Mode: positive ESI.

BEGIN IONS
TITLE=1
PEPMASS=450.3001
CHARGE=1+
55.0547 9 C4H7+
69.0701 9 C5H9+
81.0700 19 C6H9+
83.0856 13 C6H11+
95.0855 38 C7H11+
109.1011 21 C8H13+
123.1167 8
133.1011 12
159.1167 8 C12H15+
189.1635 9 C14H21+
240.1381 11 C16H18NO+
252.1384 13 C17H18NO+
254.1538 20 C17H20NO+
266.1537 11 C18H20NO+
269.2259 8 C20H29+
286.1434 12 C17H20NO3+
295.2415 15 C22H31+
298.1437 11 C18H20NO3+
300.1595 19 C18H22NO3+
312.1595 12 C19H22NO3+
404.2946 44 C28H38NO+ (loss of CH2O2)
450.3000 100 C29H40NO3+ precursor
END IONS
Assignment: The ion is C29H40NO3+. Estimated probability 0.96. It comes off at 399 s.

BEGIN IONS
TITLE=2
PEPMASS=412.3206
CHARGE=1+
81.0700 14 C6H9+
95.0854 33 C7H11+
96.0443 17 C5H6NO+
109.1011 25 C8H13+
122.0598 13 C7H8NO+
123.1167 14
137.1323 11 C10H17+
174.0911 24 C11H12NO+
176.1068 12 C11H14NO+
188.1065 12 C12H14NO+
192.1015 24 C11H14NO2+
194.1172 36 C11H16NO2+
206.1173 18 C12H16NO2+
230.1538 11 C15H20NO+
234.1487 21 C14H20NO2+
244.1694 12 C16H22NO+
256.1690 14 C17H22NO+
262.1798 13 C16H24NO2+
274.1797 17 C17H24NO2+
288.1956 12 C18H26NO2+
394.3144 22
412.3223 100 C27H42NO2+ precursor
END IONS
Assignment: Ion formula probably C27H42NO2+. Estimated probability 0.76. It comes off at 402 s.

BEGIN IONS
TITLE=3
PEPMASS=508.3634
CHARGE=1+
81.0699 15 C6H9+
95.0855 32 C7H11+
109.1012 21 C8H13+
123.1166 18
133.1010 16
147.1167 20 C11H15+
151.1480 15 C11H19+
159.1168 13 C12H15+
163.1480 15 C12H19+
166.0495 19 C8H8NO3+
177.1635 38 C13H21+
205.1950 14 C15H25+
217.1221 14 C14H17O2+
267.2107 15 C20H27+
271.2422 13 C20H31+
288.1234 18
325.2885 33 C24H37+
367.2995 37 C26H39O+
395.2941 100 C27H39O2+
413.3053 76 C27H41O3+ (loss of C2H9NO3)
448.3270 18
467.2761 13
END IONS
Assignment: Ion C29H50NO6+, likely [M+NH4]+ of C29H46O6; structure open. Estimated probability 0.97. It comes off at 402 s.

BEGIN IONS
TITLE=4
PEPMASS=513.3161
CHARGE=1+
81.0699 1
83.0102 2
93.0700 3
95.0855 4 C7H11+
98.9837 2
109.1013 2
135.1163 2
171.0811 2
183.0402 2
216.1014 12
217.1048 10 C8H18NaO5+
232.0972 11
233.1001 8 C8H18NaO6+
258.1491 3
399.1615 2
409.3071 58 C26H42NaO2+
435.2893 6 C29H39O3+ (loss of H7NaO3)
452.3126 2
453.2985 83
495.2427 2
513.3182 100 C29H46NaO6+ precursor
END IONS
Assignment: Ion C29H46NaO6+, likely [M+Na]+ of C29H46O6; structure open. Estimated probability 0.94. It comes off at 403 s.

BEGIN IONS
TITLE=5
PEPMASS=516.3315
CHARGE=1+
60.0812 4
73.0285 4
81.0701 3
86.0964 5 C5H12N+
95.0853 6 C7H11+
104.1069 100 C5H14NO+
109.1010 6 C8H13+
119.0854 3
121.1012 3
123.1166 2
132.1017 22 C6H14NO2+
135.1165 4
137.1324 3
149.1323 2
178.1072 6 C7H16NO4+
191.1792 18 C14H23+
220.0965 3
406.2735 4
410.2670 3
452.2789 13 C28H38NO4+ (loss of C2H8O2)
484.3058 16 C29H42NO5+ (loss of CH4O)
516.3309 53 C30H46NO6+ precursor
END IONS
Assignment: The ion is C30H46NO6+. Estimated probability 0.92. It comes off at 406 s.

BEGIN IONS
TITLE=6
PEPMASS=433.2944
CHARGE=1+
81.0700 20 C6H9+
83.0856 13 C6H11+
95.0854 41 C7H11+
107.0854 17 C8H11+
109.1011 30 C8H13+
119.0854 14 C9H11+
121.1011 16
123.1166 19
133.1011 13
135.1166 13
137.1324 12 C10H17+
147.1167 15 C11H15+
163.1480 14 C12H19+
173.1323 12 C13H17+
177.1635 22 C13H21+
191.1792 13 C14H23+
205.1950 30 C15H25+
235.1326 15 C14H19O3+
243.2106 15 C18H27+
355.2626 19 C24H35O2+ (loss of C2H6O3)
373.2733 100 C24H37O3+ (loss of C2H4O2)
433.2902 19 C26H41O5+ precursor
END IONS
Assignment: The ion is C26H41O5+. Estimated probability 0.98. It comes off at 407 s.

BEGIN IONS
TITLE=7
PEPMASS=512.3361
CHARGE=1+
81.0700 3
95.0855 6 C7H11+
109.1012 4 C8H13+
121.1011 2
123.1165 3
135.1166 2
152.0705 3
166.0862 4
190.0862 5 C11H12NO2+
194.0812 5 C10H12NO3+
205.1952 5 C15H25+
216.1019 88 C13H14NO2+
217.1094 3
218.1173 3
230.1175 5 C14H16NO2+
232.0970 3
256.1331 3
282.1487 12 C18H20NO2+
296.1637 2
300.1588 4 C18H22NO3+
434.3050 18 C29H40NO2+ (loss of C2H6O3)
452.3156 100 C29H42NO3+ (loss of C2H4O2)
END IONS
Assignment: The ion is C31H46NO5+. Estimated probability 0.99. It comes off at 409 s.

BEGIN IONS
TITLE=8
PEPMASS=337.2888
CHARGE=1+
55.0547 2 C4H7+
69.0702 3 C5H9+
81.0700 4 C6H9+
83.0856 4 C6H11+
95.0855 9 C7H11+
97.1012 2 C7H13+
109.1011 5 C8H13+
117.0698 12 C9H9+
123.1167 2
131.0854 10 C10H11+
133.1010 3
143.0855 3 C11H11+
145.1010 3 C11H13+
157.1010 2 C12H13+
159.1168 2 C12H15+
171.1167 3 C13H15+
173.1323 2 C13H17+
185.1324 7 C14H17+
187.1482 3 C14H19+
191.1793 2 C14H23+
199.1479 5 C15H19+
337.2889 100 C25H37+ precursor
END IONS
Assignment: Ion formula probably C25H37+. Estimated probability 0.65. It comes off at 409 s.

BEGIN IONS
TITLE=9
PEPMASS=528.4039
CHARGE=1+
81.0700 6 C6H9+
83.0857 3 C6H11+
95.0855 9 C7H11+
109.1011 8 C8H13+
121.1011 4
122.0964 3 C8H12N+
123.1166 4
124.0755 4 C7H10NO+
134.0961 4 C9H12N+
137.1323 3 C10H17+
149.1327 3 C11H17+
151.1479 3 C11H19+
158.0964 8 C11H12N+
160.1119 3 C11H14N+
163.1483 3 C12H19+
177.1637 3 C13H21+
378.3154 12 C27H40N+
396.3259 14 C27H42NO+
424.3210 4 C28H42NO2+
436.2844 4
468.3085 4
528.4046 100 C33H54NO4+ precursor
END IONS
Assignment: The ion is C33H54NO4+. Estimated probability 0.98. It comes off at 410 s.

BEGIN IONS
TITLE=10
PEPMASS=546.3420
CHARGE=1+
76.0395 41 C2H6NO2+
81.0700 20 C6H9+
95.0855 56 C7H11+
109.1011 45 C8H13+
123.1166 23
149.1325 18 C11H17+
151.1479 23 C11H19+
163.1479 23 C12H19+
177.1636 24 C13H21+
193.0854 18 C11H13O3+
205.1950 72 C15H25+
255.1373 19 C17H19O2+
355.2997 39 C25H39O+
365.2841 41 C26H37O+
383.2939 68 C26H39O2+
393.2787 79 C27H37O2+
411.2892 77 C27H39O3+
429.2997 51 C27H41O4+
450.3010 22 C29H40NO3+ (loss of C2H8O4)
468.3103 100 C29H42NO4+ (loss of C2H6O3)
471.3102 37 C29H43O5+ (loss of C2H5NO2)
486.3214 31 C29H44NO5+ (loss of C2H4O2)
END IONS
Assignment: Ion C31H48NO7+, likely [M+H]+ of C31H47NO7; structure open. Estimated probability 0.96. It comes off at 412 s.

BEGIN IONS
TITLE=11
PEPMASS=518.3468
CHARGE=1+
81.0701 5 C6H9+
83.0855 3
95.0854 11 C7H11+
109.1010 9 C8H13+
123.1168 6
180.0657 7 C9H10NO3+
194.0810 7 C10H12NO3+
241.1224 4
243.2108 14 C18H27+
244.0970 6 C14H14NO3+
252.1394 5
269.2268 4 C20H29+
286.1429 4 C17H20NO3+
298.1438 31
300.1589 7 C18H22NO3+
312.1592 12
326.1758 4
393.2784 14 C27H37O2+
436.2843 9 C28H38NO3+ (loss of C2H10O3)
450.3000 100 C29H40NO3+ (loss of CH8O3)
468.3100 13 C29H42NO4+ (loss of CH6O2)
518.3474 8 C30H48NO6+ precursor
END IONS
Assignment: Ion C30H48NO6+, likely [M+H]+ of C30H47NO6; structure open. Estimated probability 0.93. It comes off at 416 s.

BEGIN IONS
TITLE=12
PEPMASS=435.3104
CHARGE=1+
69.0701 24 C5H9+
81.0700 38 C6H9+
83.0857 36 C6H11+
95.0855 82 C7H11+
107.0856 49 C8H11+
109.1012 54 C8H13+
119.0853 34 C9H11+
121.1011 44
123.1167 35
133.1009 36
135.1166 30
145.1013 28 C11H13+
149.1321 25 C11H17+
151.1479 24 C11H19+
159.1166 34 C12H15+
163.1482 27 C12H19+
177.1635 69 C13H21+
205.1950 37 C15H25+
297.2572 27 C22H33+
357.2785 42 C24H37O2+ (loss of C2H6O3)
375.2896 34 C24H39O3+ (loss of C2H4O2)
435.3113 100 C26H43O5+ precursor
END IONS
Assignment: Ion formula probably C26H43O5+. Estimated probability 0.83. It comes off at 416 s.

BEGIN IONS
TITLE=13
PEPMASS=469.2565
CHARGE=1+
67.0544 4 C5H7+
79.0542 3
81.0700 16 C6H9+
83.0106 4 C2H4NaO2+
83.0858 3
93.0697 10 C7H9+
95.0855 10 C7H11+
105.0698 4 C8H9+
107.0855 7 C8H11+
109.1011 7 C8H13+
119.0855 5 C9H11+
121.1011 8
133.1009 6
145.1012 5 C11H13+
147.1165 4 C11H15+
351.2685 3
365.2451 41 C23H34NaO2+
409.2247 10
409.2807 8
423.3077 6
425.2659 91 C25H38NaO4+ (loss of CO2)
469.2567 100 C26H38NaO6+ precursor
END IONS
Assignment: Ion C26H38NaO6+, likely [M+Na]+ of C26H38O6; structure open. Estimated probability 0.98. It comes off at 417 s.

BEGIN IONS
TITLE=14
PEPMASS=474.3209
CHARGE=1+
81.0700 13 C6H9+
95.0854 24 C7H11+
109.1011 20 C8H13+
123.1167 13
137.1323 15 C10H17+
149.1323 12 C11H17+
163.1482 12 C12H19+
177.0909 44 C11H13O2+
191.1062 14 C12H15O2+
191.1791 19 C14H23+
203.1066 16 C13H15O2+
205.1949 12 C15H25+
215.1071 10 C14H15O2+
217.1223 19 C14H17O2+
231.1380 11 C15H19O2+
243.1382 19 C16H19O2+
257.1537 17 C17H21O2+
285.1850 11 C19H25O2+
381.2784 69 C26H37O2+ (loss of C2H7NO3)
399.2891 100 C26H39O3+ (loss of C2H5NO2)
438.2989 10 C28H40NO3+ (loss of 2 H2O)
456.3100 29 C28H42NO4+ (loss of H2O)
END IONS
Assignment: The ion is C28H44NO5+. Estimated probability 0.99. It comes off at 419 s.

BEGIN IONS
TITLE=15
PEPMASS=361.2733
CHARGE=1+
69.0702 24 C5H9+
81.0700 51 C6H9+
83.0856 29 C6H11+
93.0699 31 C7H9+
95.0855 83 C7H11+
107.0855 37 C8H11+
109.1011 59 C8H13+
119.0854 23 C9H11+
121.1011 55
123.1167 33
133.1010 29
135.1165 37
147.1166 27 C11H15+
149.1325 33 C11H17+
155.0701 41 C8H11O3+
163.1480 34 C12H19+
177.1636 78 C13H21+
189.1635 30 C14H21+
203.1791 21 C15H23+
205.1949 35
217.1951 20 C16H25+
361.2732 100 C23H37O3+ precursor
END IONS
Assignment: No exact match. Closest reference: Lithocholic acid, CC(CCC(=O)O)C1CCC2C3CCC4CC(O)CCC4(C)C3CCC12C ([M+H-H2O]+ 359.2945), shifted by +1.9793 (+O -CH2). Ion formula C23H37O3+. The link is tentative. It comes off at 421 s.

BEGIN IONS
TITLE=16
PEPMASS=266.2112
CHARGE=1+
67.0545 2 C5H7+
69.0700 1 C5H9+
93.0699 1 C7H9+
95.0854 11 C7H11+
96.0443 5 C5H6NO+
107.0856 1 C8H11+
109.1011 1 C8H13+
122.0599 2 C7H8NO+
152.1068 1 C9H14NO+
154.1224 3 C9H16NO+
164.1432 2 C11H18N+
166.1225 10 C10H16NO+
168.1382 3 C10H18NO+ (loss of C6H10O)
178.1224 4 C11H16NO+ (loss of C5H12O)
182.1538 6 C11H20NO+ (loss of C5H8O)
192.1379 5 C12H18NO+ (loss of C4H10O)
210.1487 2 C12H20NO2+ (loss of C4H8)
222.1853 10 C14H24NO+ (loss of C2H4O)
236.2008 2 C15H26NO+ (loss of CH2O)
238.2163 12 C15H28NO+ (loss of CO)
248.2005 8 C16H26NO+ (loss of H2O)
266.2112 100 C16H28NO2+ precursor
END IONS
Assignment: The ion is C16H28NO2+. Estimated probability 0.99. It comes off at 422 s.

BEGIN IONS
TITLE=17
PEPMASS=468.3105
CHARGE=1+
81.0700 21 C6H9+
95.0855 50 C7H11+
109.1011 31 C8H13+
119.0853 15 C9H11+
123.1166 17
152.0706 20 C8H10NO2+
166.0864 18 C9H12NO2+
177.1636 51 C13H21+
180.0652 23 C9H10NO3+
194.0810 29 C10H12NO3+
205.1950 20 C15H25+
220.0969 21 C12H14NO3+
248.0910 20 C13H14NO4+
262.1073 16 C14H16NO4+
270.1483 19 C17H20NO2+
286.1439 16 C17H20NO3+
298.1438 25 C18H20NO3+
300.1593 36 C18H22NO3+
422.3054 60 C28H40NO2+ (loss of CH2O2)
440.3156 32 C28H42NO3+ (loss of CO)
450.2993 100 C29H40NO3+ (loss of H2O)
468.3089 92 C29H42NO4+ precursor
END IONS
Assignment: The ion is C29H42NO4+. Estimated probability 0.98. It comes off at 422 s.

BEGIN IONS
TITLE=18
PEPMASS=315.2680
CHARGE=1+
81.0700 19 C6H9+
95.0854 36 C7H11+
107.0854 19 C8H11+
109.1011 31 C8H13+
119.0854 18 C9H11+
121.1011 23
123.1166 16
133.1010 17
135.1167 17
145.1010 14 C11H13+
147.1167 15 C11H15+
159.1167 16 C12H15+
163.1480 16 C12H19+
173.1324 15 C13H17+
177.1636 28 C13H21+
187.1479 14 C14H19+
189.1635 16 C14H21+
201.1633 13 C15H21+
205.1949 18 C15H25+
271.2418 22
297.2573 41 C22H33+ (loss of H2O)
315.2678 100 C22H35O+ precursor
END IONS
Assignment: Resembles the [M+H-H2O]+ spectrum of Androsterone (CC12CCC3C(CCC4CC(O)CCC43C)C1CCC2=O, m/z 273.2213); the precursor differs by +C3H6. That gives C22H35O+. The formula is firmer than the structure. It comes off at 422 s.

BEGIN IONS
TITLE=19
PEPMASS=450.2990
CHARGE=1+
81.0700 16 C6H9+
95.0854 27 C7H11+
105.0698 24 C8H9+
107.0853 10 C8H11+
109.1011 21 C8H13+
121.1011 10
123.1168 13
133.1010 19
135.1167 9
163.1480 13 C12H19+
177.1636 23 C13H21+
184.0754 11 C12H10NO+
200.1067 10 C13H14NO+
230.0812 14 C13H12NO3+
232.0968 10 C13H14NO3+
298.1440 15 C18H20NO3+
300.1599 11 C18H22NO3+
404.2942 17 C28H38NO+ (loss of CH2O2)
415.3211 12
422.3056 12 C28H40NO2+ (loss of CO)
432.2892 14 C29H38NO2+ (loss of H2O)
450.2989 100 C29H40NO3+ precursor
END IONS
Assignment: The ion is best explained as C29H40NO3+. Possibly an in-source product of scan 17. It comes off at 423 s.

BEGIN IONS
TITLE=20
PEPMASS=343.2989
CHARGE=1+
81.0700 49 C6H9+
95.0855 100 C7H11+
107.0854 52 C8H11+
109.1011 69 C8H13+
119.0854 58 C9H11+
121.0647 48 C8H9O+
121.1010 67
133.1010 52
135.1165 41
145.1011 54 C11H13+
147.1167 79 C11H15+
159.1167 65 C12H15+
161.1323 79 C12H17+
163.1481 41 C12H19+
171.1167 64 C13H15+
173.1323 62 C13H17+
185.1323 80 C14H17+
187.1480 56 C14H19+
199.1480 86 C15H19+
259.1327 51
283.2056 50
343.2996 80 C24H39O+ precursor
END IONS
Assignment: The ion is C24H39O+. Estimated probability 0.99. It comes off at 426 s.

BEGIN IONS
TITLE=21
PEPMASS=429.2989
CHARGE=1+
81.0700 29 C6H9+
83.0856 20
93.0698 16 C7H9+
95.0854 54 C7H11+
107.0854 29 C8H11+
109.1011 39 C8H13+
119.0854 33 C9H11+
121.1010 33
123.1167 26
133.1010 24
135.1167 22
147.1166 20 C11H15+
149.1323 19 C11H17+
161.1323 20 C12H17+
163.1479 46 C12H19+
177.1636 100 C13H21+
189.1634 29 C14H21+
203.1792 17 C15H23+
205.1949 33 C15H25+
369.2784 23 C25H37O2+ (loss of C2H4O2)
393.2777 16
411.2884 30
END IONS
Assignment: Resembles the [M+H-H2O]+ spectrum of 3-O-acetyl-11-hydroxy-beta-boswellic acid (CC(=O)OC1CCC2(C)C(CCC3(C)C2C(O)C=C2C4C(C)C(C)CCC4(C)CCC23C)C1(C)C(=O)O, m/z 497.3625); the precursor differs by -C5H8. That gives C27H41O4+. Treat the relationship as a lead only. It comes off at 426 s.

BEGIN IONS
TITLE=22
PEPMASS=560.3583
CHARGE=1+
81.0701 13 C6H9+
83.0855 8 C6H11+
95.0854 23 C7H11+
109.1011 21 C8H13+
121.1011 9
123.1168 12
163.1478 8 C12H19+
177.1634 14 C13H21+
205.1951 17 C15H25+
230.0817 11 C13H12NO3+
232.0968 31 C13H14NO3+
264.1225 12 C14H18NO4+
272.1271 9 C16H18NO3+
286.1426 8 C17H20NO3+
298.1453 13
300.1594 8 C18H22NO3+
312.1582 15 C19H22NO3+
393.2778 12 C27H37O2+
450.2998 100 C29H40NO3+
468.3109 41 C29H42NO4+ (loss of C3H8O3)
482.3255 33 C30H44NO4+ (loss of C2H6O3)
500.3398 10
END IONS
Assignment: Ion C32H50NO7+, likely [M+H]+ of C32H49NO7; structure open. Class: Prenol lipids. Estimated probability 0.97. It comes off at 427 s.

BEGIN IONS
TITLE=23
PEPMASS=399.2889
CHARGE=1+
69.0701 24 C5H9+
81.0700 51 C6H9+
95.0855 100 C7H11+
107.0854 36 C8H11+
109.1011 70 C8H13+
119.0855 29 C9H11+
121.1011 37
123.0804 31
123.1167 37
133.1010 35
135.1165 28
137.1324 31 C10H17+
145.1011 24 C11H13+
149.1325 29 C11H17+
159.1170 24 C12H15+
163.1479 42 C12H19+
177.1637 44 C13H21+
189.1636 32 C14H21+
205.1950 37
381.2769 24
381.3152 40
399.2838 37
END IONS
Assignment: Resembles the [M+H]+ spectrum of a known compound (C=C(C)C1CCC2(COC(C)=O)CCC3(C)C(CCC4C5(C)CCC(=O)C(C)(C)C5CCC43C)C12, m/z 483.3833); the precursor differs by -C6H12. Formula C26H38O3, [M+H]+. The scaffold is a hypothesis. It comes off at 429 s.

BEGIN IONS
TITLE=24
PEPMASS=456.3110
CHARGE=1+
69.0702 14 C5H9+
81.0700 22 C6H9+
95.0855 39 C7H11+
109.1011 28 C8H13+
123.1167 26
137.1324 32 C10H17+
147.0803 24 C10H11O+
161.0960 19 C11H13O+
175.0751 15 C11H11O2+
186.0912 80 C12H12NO+
191.1794 17 C14H23+
200.1069 20 C13H14NO+
232.0968 80 C13H14NO3+
246.1123 43 C14H16NO3+
274.1436 26 C16H20NO3+
302.1749 19 C18H24NO3+
314.1750 32 C19H24NO3+
328.1912 20 C20H26NO3+
353.2838 46 C25H37O+
381.2788 15 C26H37O2+ (loss of C2H5NO2)
438.2996 82 C28H40NO3+ (loss of H2O)
456.3131 100 C28H42NO4+ precursor
END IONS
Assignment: The ion is C28H42NO4+. Estimated probability 0.98. It comes off at 431 s.

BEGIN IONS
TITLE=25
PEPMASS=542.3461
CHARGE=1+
81.0699 16 C6H9+
95.0854 36 C7H11+
109.1011 24 C8H13+
123.1166 14
148.0755 44 C9H10NO+
151.1481 10 C11H19+
163.1479 11 C12H19+
177.1636 17 C13H21+
184.0754 10 C12H10NO+
194.0809 53 C10H12NO3+
205.1944 10 C15H25+
230.0811 19 C13H12NO3+
232.0968 21 C13H14NO3+
272.1278 12 C16H18NO3+
284.1279 10 C17H18NO3+
286.1440 13 C17H20NO3+
298.1438 19 C18H20NO3+
300.1592 25 C18H22NO3+
312.1596 17 C19H22NO3+
422.3051 11 C28H40NO2+
450.2998 100 C29H40NO3+ (loss of C3H8O3)
482.3237 12
END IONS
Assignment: Ion C32H48NO6+, likely [M+H]+ of C32H47NO6; structure open. Estimated probability 0.94. It comes off at 432 s.

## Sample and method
Source given for the study: environmental samples
Instrument: Q Exactive
Method: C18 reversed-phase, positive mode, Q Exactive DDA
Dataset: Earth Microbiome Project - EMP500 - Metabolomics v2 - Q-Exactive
